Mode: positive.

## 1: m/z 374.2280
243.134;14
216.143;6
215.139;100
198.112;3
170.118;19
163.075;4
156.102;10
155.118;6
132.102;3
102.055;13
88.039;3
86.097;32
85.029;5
Ion C17H32N3O6+, likely [M+H]+ of C17H31N3O6; structure open. (p = 0.95). It comes off at 144 s.
Annotated peaks: m/z 85.029 C4H5O2+ | m/z 86.097 C5H12N+ | m/z 102.055 C4H8NO2+ | m/z 155.118 C8H15N2O+ | m/z 156.102 C8H14NO2+ | m/z 170.118 C9H16NO2+ | m/z 215.139 C10H19N2O3+ | m/z 243.134 C11H19N2O4+

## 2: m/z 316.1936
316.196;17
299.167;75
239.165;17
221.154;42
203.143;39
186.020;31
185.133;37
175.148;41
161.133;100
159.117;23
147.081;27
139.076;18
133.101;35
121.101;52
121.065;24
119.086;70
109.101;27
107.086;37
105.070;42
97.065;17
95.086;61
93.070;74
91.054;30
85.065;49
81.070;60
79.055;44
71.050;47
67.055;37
Tentative composition C16H30NO3S+. (p = 0.78). It comes off at 187 s.
Annotated peaks: m/z 67.055 C5H7+ | m/z 71.050 C4H7O+ | m/z 79.055 C6H7+ | m/z 81.070 C6H9+ | m/z 85.065 C5H9O+ | m/z 91.054 C7H7+ | m/z 93.070 C7H9+ | m/z 95.086 C7H11+ | m/z 97.065 C6H9O+ | m/z 105.070 C8H9+ | m/z 107.086 C8H11+ | m/z 109.101 C8H13+ | m/z 119.086 C9H11+ | m/z 121.065 C8H9O+ | m/z 121.101 C9H13+ | m/z 133.101 C10H13+ | m/z 139.076 C8H11O2+ | m/z 147.081 C10H11O+ | m/z 159.117 C12H15+ | m/z 161.133 C12H17+ | m/z 175.148 C13H19+ | m/z 185.133 C14H17+ | m/z 203.143 C14H19O+ | m/z 221.154 C14H21O2+ loss of C2H9NOS | m/z 239.165 C14H23O3+ loss of C2H7NS | m/z 299.167 C16H27O3S+ loss of NH3 | m/z 316.196 C16H30NO3S+ (precursor)

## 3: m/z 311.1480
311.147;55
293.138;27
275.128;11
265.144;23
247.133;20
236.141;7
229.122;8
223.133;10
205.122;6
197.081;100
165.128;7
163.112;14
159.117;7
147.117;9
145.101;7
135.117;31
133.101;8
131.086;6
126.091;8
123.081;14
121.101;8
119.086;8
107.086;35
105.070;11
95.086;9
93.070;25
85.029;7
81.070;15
Unassigned. It comes off at 164 s.

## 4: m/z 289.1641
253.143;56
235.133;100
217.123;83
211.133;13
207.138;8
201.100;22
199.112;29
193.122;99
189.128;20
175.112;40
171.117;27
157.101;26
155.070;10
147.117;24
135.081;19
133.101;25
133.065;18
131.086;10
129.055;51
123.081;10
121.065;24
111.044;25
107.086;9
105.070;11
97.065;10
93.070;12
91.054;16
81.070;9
Ion C14H25O6+, likely [M+H]+ of C14H24O6; structure open. (p = 0.96). It comes off at 151 s.
Annotated peaks: m/z 81.070 C6H9+ | m/z 91.054 C7H7+ | m/z 93.070 C7H9+ | m/z 97.065 C6H9O+ | m/z 105.070 C8H9+ | m/z 107.086 C8H11+ | m/z 111.044 C6H7O2+ | m/z 121.065 C8H9O+ | m/z 123.081 C8H11O+ | m/z 129.055 C6H9O3+ | m/z 131.086 C10H11+ | m/z 133.065 C9H9O+ | m/z 133.101 C10H13+ | m/z 135.081 C9H11O+ | m/z 147.117 C11H15+ | m/z 155.070 C8H11O3+ | m/z 157.101 C12H13+ | m/z 171.117 C13H15+ | m/z 175.112 C12H15O+ | m/z 189.128 C13H17O+ | m/z 193.122 C12H17O2+ loss of C2H8O4 | m/z 199.112 C14H15O+ loss of H10O5 | m/z 207.138 C13H19O2+ loss of CH6O4 | m/z 211.133 C12H19O3+ loss of C2H6O3 | m/z 217.123 C14H17O2+ loss of H8O4 | m/z 235.133 C14H19O3+ loss of 3 H2O | m/z 253.143 C14H21O4+ loss of 2 H2O

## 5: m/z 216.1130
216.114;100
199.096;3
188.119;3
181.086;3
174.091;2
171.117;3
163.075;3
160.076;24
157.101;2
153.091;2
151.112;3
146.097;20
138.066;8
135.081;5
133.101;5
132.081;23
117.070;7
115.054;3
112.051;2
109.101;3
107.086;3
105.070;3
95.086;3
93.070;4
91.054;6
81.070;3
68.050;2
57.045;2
Ion C12H14N3O+, likely [M+H]+ of C12H13N3O; structure open. (p = 0.95). It comes off at 145 s.
Annotated peaks: m/z 57.045 C2H5N2+ | m/z 68.050 C4H6N+ | m/z 81.070 C6H9+ | m/z 91.054 C7H7+ | m/z 93.070 C7H9+ | m/z 95.086 C7H11+ | m/z 105.070 C8H9+ | m/z 107.086 C8H11+ | m/z 112.051 C4H6N3O+ | m/z 115.054 C9H7+ | m/z 117.070 C9H9+ loss of C3H5N3O | m/z 132.081 C9H10N+ loss of C3H4N2O | m/z 133.101 C10H13+ loss of C2HN3O | m/z 135.081 C9H11O+ loss of C3H3N3 | m/z 138.066 C6H8N3O+ loss of C6H6 | m/z 146.097 C10H12N+ loss of C2H2N2O | m/z 160.076 C10H10NO+ loss of C2H4N2 | m/z 174.091 C11H12NO+ loss of CH2N2 | m/z 188.119 C11H14N3+ loss of CO | m/z 216.114 C12H14N3O+ (precursor)

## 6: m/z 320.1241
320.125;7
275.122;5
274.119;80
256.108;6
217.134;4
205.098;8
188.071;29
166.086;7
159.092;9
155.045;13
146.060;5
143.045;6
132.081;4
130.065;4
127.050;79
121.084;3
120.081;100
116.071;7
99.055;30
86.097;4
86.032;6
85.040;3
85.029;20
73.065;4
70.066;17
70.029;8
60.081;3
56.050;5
Ion C15H18N3O5+, likely [M+H]+ of C15H17N3O5; structure open. (p = 0.87). It comes off at 110 s.
Annotated peaks: m/z 56.050 C3H6N+ | m/z 70.029 C3H4NO+ | m/z 70.066 C4H8N+ | m/z 85.029 C4H5O2+ | m/z 99.055 C4H7N2O+ | m/z 116.071 C5H10NO2+ | m/z 120.081 C8H10N+ | m/z 127.050 C5H7N2O2+ | m/z 132.081 C9H10N+ | m/z 143.045 C5H7N2O3+ | m/z 146.060 C9H8NO+ | m/z 155.045 C6H7N2O3+ | m/z 159.092 C10H11N2+ | m/z 166.086 C9H12NO2+ | m/z 188.071 C11H10NO2+ | m/z 205.098 C11H13N2O2+ | m/z 256.108 C14H14N3O2+ loss of CH2O2 + H2O | m/z 274.119 C14H16N3O3+ loss of CH2O2 | m/z 320.125 C15H18N3O5+ (precursor)

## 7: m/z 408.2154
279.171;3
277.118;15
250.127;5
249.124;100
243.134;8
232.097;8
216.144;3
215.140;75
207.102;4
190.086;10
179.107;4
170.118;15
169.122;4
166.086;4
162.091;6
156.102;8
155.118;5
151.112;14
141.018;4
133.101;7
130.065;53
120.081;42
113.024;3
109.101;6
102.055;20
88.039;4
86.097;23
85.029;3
Ion C20H30N3O6+, likely [M+H]+ of C20H29N3O6; structure open. (p = 0.95). It comes off at 161 s.
Annotated peaks: m/z 86.097 C5H12N+ | m/z 102.055 C4H8NO2+ | m/z 109.101 C8H13+ | m/z 120.081 C8H10N+ | m/z 130.065 C9H8N+ | m/z 133.101 C10H13+ | m/z 141.018 C6H5O4+ | m/z 151.112 C10H15O+ | m/z 155.118 C8H15N2O+ | m/z 156.102 C8H14NO2+ | m/z 162.091 C10H12NO+ | m/z 169.122 C10H17O2+ | m/z 170.118 C9H16NO2+ | m/z 190.086 C11H12NO2+ | m/z 215.140 C10H19N2O3+ | m/z 232.097 C13H14NO3+ | m/z 243.134 C11H19N2O4+ | m/z 249.124 C13H17N2O3+ | m/z 277.118 C14H17N2O4+

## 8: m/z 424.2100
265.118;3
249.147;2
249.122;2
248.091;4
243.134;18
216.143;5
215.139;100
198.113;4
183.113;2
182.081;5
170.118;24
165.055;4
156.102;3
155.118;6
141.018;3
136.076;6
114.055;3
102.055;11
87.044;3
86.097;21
Ion C20H30N3O7+, likely [M+H]+ of C20H29N3O7; structure open. (p = 0.96). It comes off at 127 s.
Annotated peaks: m/z 86.097 C5H12N+ | m/z 102.055 C4H8NO2+ | m/z 136.076 C8H10NO+ | m/z 155.118 C8H15N2O+ | m/z 170.118 C9H16NO2+ | m/z 182.081 C9H12NO3+ | m/z 198.113 C10H16NO3+ | m/z 215.139 C10H19N2O3+ | m/z 243.134 C11H19N2O4+

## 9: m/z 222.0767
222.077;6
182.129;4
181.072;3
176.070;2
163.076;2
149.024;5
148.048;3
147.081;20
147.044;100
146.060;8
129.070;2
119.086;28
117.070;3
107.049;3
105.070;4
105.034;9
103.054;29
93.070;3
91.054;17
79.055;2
Composition C11H12NO4+; not identified further. Likely class: Carboxylic acids and derivatives. (p = 0.98). It comes off at 133 s.
Annotated peaks: m/z 91.054 C7H7+ | m/z 103.054 C8H7+ | m/z 105.034 C7H5O+ | m/z 119.086 C9H11+ | m/z 146.060 C9H8NO+ loss of C2H4O3 | m/z 147.044 C9H7O2+ loss of C2H5NO2 | m/z 147.081 C10H11O+ loss of CHNO3 | m/z 149.024 C8H5O3+ loss of C3H7NO | m/z 222.077 C11H12NO4+ (precursor)

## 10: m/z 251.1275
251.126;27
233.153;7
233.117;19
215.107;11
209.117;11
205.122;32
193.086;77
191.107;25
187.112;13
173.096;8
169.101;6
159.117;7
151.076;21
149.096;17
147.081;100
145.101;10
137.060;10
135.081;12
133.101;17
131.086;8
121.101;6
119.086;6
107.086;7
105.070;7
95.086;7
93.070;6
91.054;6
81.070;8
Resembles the [M+H-2H2O]+ spectrum of Dihydroartemisinin (CC1CCC2C(C)C(O)OC3OC4(C)CCC1C32OO4, m/z 249.1485); the precursor differs by +O -CH2. That gives C14H19O4+. The formula is firmer than the structure. It comes off at 173 s.
Annotated peaks: m/z 81.070 C6H9+ | m/z 91.054 C7H7+ | m/z 93.070 C7H9+ | m/z 95.086 C7H11+ | m/z 105.070 C8H9+ | m/z 107.086 C8H11+ | m/z 119.086 C9H11+ | m/z 121.101 C9H13+ | m/z 131.086 C10H11+ | m/z 133.101 C10H13+ | m/z 135.081 C9H11O+ | m/z 137.060 C8H9O2+ | m/z 145.101 C11H13+ | m/z 147.081 C10H11O+ | m/z 149.096 C10H13O+ | m/z 151.076 C9H11O2+ | m/z 173.096 C12H13O+ loss of C2H6O3 | m/z 187.112 C13H15O+ loss of CH2O2 + H2O | m/z 191.107 C12H15O2+ loss of C2H4O2 | m/z 193.086 C11H13O3+ loss of C3H6O | m/z 205.122 C13H17O2+ loss of CH2O2 | m/z 215.107 C14H15O2+ loss of 2 H2O | m/z 233.117 C14H17O3+ loss of H2O | m/z 251.126 C14H19O4+ (precursor)

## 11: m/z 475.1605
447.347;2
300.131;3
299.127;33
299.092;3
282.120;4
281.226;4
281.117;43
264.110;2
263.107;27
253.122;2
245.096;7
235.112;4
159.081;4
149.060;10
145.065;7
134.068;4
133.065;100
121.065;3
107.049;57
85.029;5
Ion C24H27O10+, likely [M+H]+ of C24H26O10; structure open. Likely class: Lignan glycosides. (p = 0.98). It comes off at 179 s.
Candidates for C24H26O10 [M+H]+, with the chance of each: 0.36 Enterolactone 3''-glucuronide, O=C1OCC(Cc2cccc(OC3OC(C(=O)O)C(O)C(O)C3O)c2)C1Cc1cccc(O)c1 | 0.32 Enterolactone 3'-glucuronide, O=C1OCC(Cc2cccc(O)c2)C1Cc1cccc(OC2OC(C(=O)O)C(O)C(O)C2O)c1 | 0.32 other
Annotated peaks: m/z 85.029 C4H5O2+ | m/z 107.049 C7H7O+ | m/z 133.065 C9H9O+ | m/z 145.065 C10H9O+ | m/z 149.060 C9H9O2+ | m/z 159.081 C11H11O+ | m/z 245.096 C18H13O+ | m/z 263.107 C18H15O2+ | m/z 281.117 C18H17O3+ | m/z 299.127 C18H19O4+

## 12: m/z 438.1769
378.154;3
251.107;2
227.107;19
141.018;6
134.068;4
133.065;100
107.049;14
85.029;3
Ion C21H28NO9+, likely [M+NH4]+ of C21H24O9; structure open. (p = 0.99). It comes off at 144 s.
Annotated peaks: m/z 107.049 C7H7O+ | m/z 133.065 C9H9O+ | m/z 141.018 C6H5O4+ | m/z 227.107 C15H15O2+

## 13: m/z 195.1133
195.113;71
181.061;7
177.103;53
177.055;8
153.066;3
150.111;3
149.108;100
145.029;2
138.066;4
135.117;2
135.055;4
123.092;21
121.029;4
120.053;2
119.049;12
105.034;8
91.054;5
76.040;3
Ion C10H15N2O2+, likely [M+H]+ of C10H14N2O2; structure open. (p = 0.93). It comes off at 118 s.
Annotated peaks: m/z 91.054 C7H7+ | m/z 105.034 C7H5O+ loss of C3H10N2O | m/z 119.049 C8H7O+ loss of C2H8N2O | m/z 123.092 C7H11N2+ loss of C3H4O2 | m/z 149.108 C9H13N2+ loss of CH2O2 | m/z 177.103 C10H13N2O+ loss of H2O | m/z 195.113 C10H15N2O2+ (precursor)

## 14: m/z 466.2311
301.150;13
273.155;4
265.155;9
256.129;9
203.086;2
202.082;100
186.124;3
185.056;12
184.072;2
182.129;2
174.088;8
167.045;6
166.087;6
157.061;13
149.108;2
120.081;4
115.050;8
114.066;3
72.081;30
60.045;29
Ion C21H32N5O7+, likely [M+H]+ of C21H31N5O7; structure open. Likely class: Polypeptides. (p = 1.00). It comes off at 129 s.
Candidates for C21H31N5O7 [M+H]+, with the chance of each: 0.22 CC(C)C(NC(=O)C(CC(N)=O)NC(=O)C(N)CO)C(=O)NC(Cc1ccccc1)C(=O)O (in silico) | 0.78 other
Annotated peaks: m/z 60.045 C2H6NO+ | m/z 72.081 C4H10N+ | m/z 115.050 C4H7N2O2+ | m/z 120.081 C8H10N+ | m/z 157.061 C6H9N2O3+ | m/z 166.087 C9H12NO2+ | m/z 167.045 C7H7N2O3+ | m/z 174.088 C6H12N3O3+ | m/z 185.056 C7H9N2O4+ | m/z 202.082 C7H12N3O4+ | m/z 256.129 C11H18N3O4+ | m/z 265.155 C14H21N2O3+ | m/z 301.150 C12H21N4O5+

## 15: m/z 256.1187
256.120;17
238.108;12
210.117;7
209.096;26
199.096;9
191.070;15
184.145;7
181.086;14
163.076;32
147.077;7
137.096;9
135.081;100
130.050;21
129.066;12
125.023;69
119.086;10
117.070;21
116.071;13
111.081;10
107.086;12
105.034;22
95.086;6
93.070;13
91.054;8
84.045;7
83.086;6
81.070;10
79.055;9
Tentative composition C12H18NO5+. (p = 0.61). It comes off at 139 s.
Annotated peaks: m/z 79.055 C6H7+ | m/z 81.070 C6H9+ | m/z 83.086 C6H11+ | m/z 84.045 C4H6NO+ | m/z 91.054 C7H7+ | m/z 93.070 C7H9+ | m/z 95.086 C7H11+ | m/z 105.034 C7H5O+ | m/z 107.086 C8H11+ | m/z 111.081 C7H11O+ | m/z 116.071 C5H10NO2+ | m/z 117.070 C9H9+ | m/z 119.086 C9H11+ | m/z 125.023 C6H5O3+ | m/z 130.050 C5H8NO3+ | m/z 135.081 C9H11O+ | m/z 137.096 C9H13O+ | m/z 163.076 C10H11O2+ loss of C2H7NO3 | m/z 181.086 C10H13O3+ loss of C2H5NO2 | m/z 191.070 C11H11O3+ loss of CH7NO2 | m/z 199.096 C10H15O4+ loss of C2H3NO | m/z 238.108 C12H16NO4+ loss of H2O | m/z 256.120 C12H18NO5+ (precursor)

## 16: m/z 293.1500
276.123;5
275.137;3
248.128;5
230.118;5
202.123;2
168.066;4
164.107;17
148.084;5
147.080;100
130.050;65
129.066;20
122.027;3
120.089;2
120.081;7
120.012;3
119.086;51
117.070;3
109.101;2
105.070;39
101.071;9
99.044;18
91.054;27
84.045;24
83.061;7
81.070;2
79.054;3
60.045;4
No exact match. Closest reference: FA 10:3 amide of glutamine ([M+H]+ 295.1652), shifted by -2.0157 (-H2). Formula C15H20N2O4, [M+H]+. Treat the relationship as a lead only. It comes off at 150 s.
Annotated peaks: m/z 60.045 C2H6NO+ | m/z 79.054 C6H7+ | m/z 81.070 C6H9+ | m/z 83.061 C4H7N2+ | m/z 84.045 C4H6NO+ | m/z 91.054 C7H7+ | m/z 101.071 C4H9N2O+ | m/z 105.070 C8H9+ | m/z 117.070 C9H9+ | m/z 119.086 C9H11+ | m/z 129.066 C5H9N2O2+ | m/z 130.050 C5H8NO3+ | m/z 147.080 C10H11O+ | m/z 164.107 C10H14NO+ | m/z 276.123 C15H18NO4+ loss of NH3

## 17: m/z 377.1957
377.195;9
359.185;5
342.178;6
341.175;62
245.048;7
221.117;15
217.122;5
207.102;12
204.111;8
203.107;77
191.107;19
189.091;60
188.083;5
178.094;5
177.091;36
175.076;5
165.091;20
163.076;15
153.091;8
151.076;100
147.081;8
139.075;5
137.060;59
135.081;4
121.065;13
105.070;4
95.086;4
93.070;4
Composition C21H29O6+; not identified further. Likely class: Dibenzylbutane lignans. (p = 1.00). It comes off at 189 s.
Annotated peaks: m/z 95.086 C7H11+ | m/z 105.070 C8H9+ | m/z 121.065 C8H9O+ | m/z 137.060 C8H9O2+ | m/z 139.075 C8H11O2+ | m/z 147.081 C10H11O+ | m/z 151.076 C9H11O2+ | m/z 153.091 C9H13O2+ | m/z 163.076 C10H11O2+ | m/z 165.091 C10H13O2+ | m/z 175.076 C11H11O2+ | m/z 177.091 C11H13O2+ | m/z 189.091 C12H13O2+ | m/z 191.107 C12H15O2+ | m/z 203.107 C13H15O2+ | m/z 207.102 C12H15O3+ | m/z 217.122 C14H17O2+ | m/z 221.117 C13H17O3+ | m/z 341.175 C21H25O4+ loss of 2 H2O | m/z 359.185 C21H27O5+ loss of H2O | m/z 377.195 C21H29O6+ (precursor)

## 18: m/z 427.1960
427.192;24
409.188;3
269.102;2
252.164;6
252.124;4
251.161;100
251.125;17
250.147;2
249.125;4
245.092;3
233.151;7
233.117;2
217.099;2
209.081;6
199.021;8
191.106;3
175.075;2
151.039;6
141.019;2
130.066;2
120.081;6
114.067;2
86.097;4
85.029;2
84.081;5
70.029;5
Ion C19H32NaO9+, likely [M+Na]+ of C19H32O9; structure open. (p = 0.92). It comes off at 145 s.
Annotated peaks: m/z 151.039 C8H7O3+ | m/z 199.021 C6H8NaO6+ | m/z 209.081 C11H13O4+ | m/z 233.151 C13H22NaO2+ | m/z 251.125 C12H20NaO4+ | m/z 251.161 C13H24NaO3+ | m/z 427.192 C19H32NaO9+ (precursor)

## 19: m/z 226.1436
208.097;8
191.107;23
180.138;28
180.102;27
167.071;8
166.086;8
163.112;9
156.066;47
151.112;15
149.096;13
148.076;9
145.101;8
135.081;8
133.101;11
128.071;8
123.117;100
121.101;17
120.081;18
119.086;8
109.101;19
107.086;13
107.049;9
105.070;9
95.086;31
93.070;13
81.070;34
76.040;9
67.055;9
Ion C12H20NO3+, likely [M+H]+ of C12H19NO3; structure open. (p = 0.92). It comes off at 133 s.
Annotated peaks: m/z 67.055 C5H7+ | m/z 76.040 C2H6NO2+ | m/z 81.070 C6H9+ | m/z 93.070 C7H9+ | m/z 95.086 C7H11+ | m/z 105.070 C8H9+ | m/z 107.049 C7H7O+ | m/z 107.086 C8H11+ | m/z 109.101 C8H13+ | m/z 119.086 C9H11+ | m/z 120.081 C8H10N+ | m/z 121.101 C9H13+ | m/z 123.117 C9H15+ | m/z 128.071 C6H10NO2+ loss of C6H10O | m/z 133.101 C10H13+ loss of C2H7NO3 | m/z 135.081 C9H11O+ loss of C3H9NO2 | m/z 145.101 C11H13+ loss of CH7NO3 | m/z 148.076 C9H10NO+ loss of C3H10O2 | m/z 149.096 C10H13O+ loss of C2H7NO2 | m/z 151.112 C10H15O+ loss of C2H5NO2 | m/z 156.066 C7H10NO3+ loss of C5H10 | m/z 163.112 C11H15O+ loss of CH5NO2 | m/z 166.086 C9H12NO2+ loss of C3H8O | m/z 167.071 C9H11O3+ loss of C3H9N | m/z 180.102 C10H14NO2+ loss of C2H6O | m/z 180.138 C11H18NO+ loss of CH2O2 | m/z 191.107 C12H15O2+ loss of H2O + NH3

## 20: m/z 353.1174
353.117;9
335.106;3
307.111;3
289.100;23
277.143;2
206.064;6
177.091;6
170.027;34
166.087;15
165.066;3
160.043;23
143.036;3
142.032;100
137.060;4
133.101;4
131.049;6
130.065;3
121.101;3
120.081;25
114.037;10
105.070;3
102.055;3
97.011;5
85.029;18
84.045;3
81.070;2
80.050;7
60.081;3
Composition C16H21N2O5S+; not identified further. Likely class: Carboxylic acids and derivatives. (p = 0.95). It comes off at 159 s.
Candidates for C16H22N2O6S [M+H-H2O]+, with the chance of each: 0.13 O=C(O)CCC(O)NC(CS)C(=O)NC(Cc1ccccc1)C(=O)O (in silico) | 0.87 other
Annotated peaks: m/z 80.050 C5H6N+ | m/z 85.029 C4H5O2+ | m/z 97.011 C5H5S+ | m/z 114.037 C5H8NS+ | m/z 120.081 C8H10N+ | m/z 131.049 C9H7O+ | m/z 133.101 C10H13+ | m/z 142.032 C6H8NOS+ | m/z 160.043 C6H10NO2S+ | m/z 166.087 C9H12NO2+ | m/z 170.027 C7H8NO2S+ | m/z 177.091 C11H13O2+ | m/z 206.064 C11H12NOS+ | m/z 289.100 C15H17N2O2S+ loss of CH2O2 + H2O | m/z 353.117 C16H21N2O5S+ (precursor)

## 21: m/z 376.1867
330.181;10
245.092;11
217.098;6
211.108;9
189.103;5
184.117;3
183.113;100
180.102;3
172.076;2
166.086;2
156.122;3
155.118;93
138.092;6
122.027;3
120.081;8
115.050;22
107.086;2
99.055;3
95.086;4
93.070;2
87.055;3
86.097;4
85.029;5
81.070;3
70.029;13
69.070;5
Composition C19H26N3O5+; not identified further. (p = 0.99). It comes off at 171 s.
Annotated peaks: m/z 69.070 C5H9+ | m/z 70.029 C3H4NO+ | m/z 85.029 C4H5O2+ | m/z 115.050 C4H7N2O2+ | m/z 120.081 C8H10N+ | m/z 138.092 C8H12NO+ | m/z 155.118 C8H15N2O+ | m/z 183.113 C9H15N2O2+ | m/z 189.103 C11H13N2O+ | m/z 211.108 C10H15N2O3+ | m/z 217.098 C12H13N2O2+ | m/z 245.092 C13H13N2O3+ | m/z 330.181 C18H24N3O3+ loss of CH2O2

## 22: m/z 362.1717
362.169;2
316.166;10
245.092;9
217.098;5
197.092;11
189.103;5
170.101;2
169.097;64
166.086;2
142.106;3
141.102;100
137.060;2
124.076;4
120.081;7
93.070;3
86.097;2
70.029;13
Ion C18H24N3O5+, likely [M+H]+ of C18H23N3O5; structure open. (p = 0.75). It comes off at 153 s.
Candidates for C18H23N3O5 [M+H]+, with the chance of each: 0.14 CC(C)C1N=C(O)C(CC(=O)NC(Cc2ccccc2)C(=O)O)N=C1O (in silico) | 0.86 other
Annotated peaks: m/z 70.029 C3H4NO+ | m/z 120.081 C8H10N+ | m/z 141.102 C7H13N2O+ | m/z 169.097 C8H13N2O2+ | m/z 189.103 C11H13N2O+ | m/z 197.092 C9H13N2O3+ | m/z 217.098 C12H13N2O2+ | m/z 245.092 C13H13N2O3+ | m/z 316.166 C17H22N3O3+ loss of CH2O2 | m/z 362.169 C18H24N3O5+ (precursor)

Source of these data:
Sample origin: Homo sapiens
MS platform: Q Exactive
Study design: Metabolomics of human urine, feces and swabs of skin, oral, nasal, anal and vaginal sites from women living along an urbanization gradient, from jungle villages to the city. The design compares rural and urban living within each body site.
Run details: method: C18 positive ESI, Q Exactive; clinical group: healthy; material: urine; extract: methanol
Dataset: Amerindians UrbanizationGradient
MassIVE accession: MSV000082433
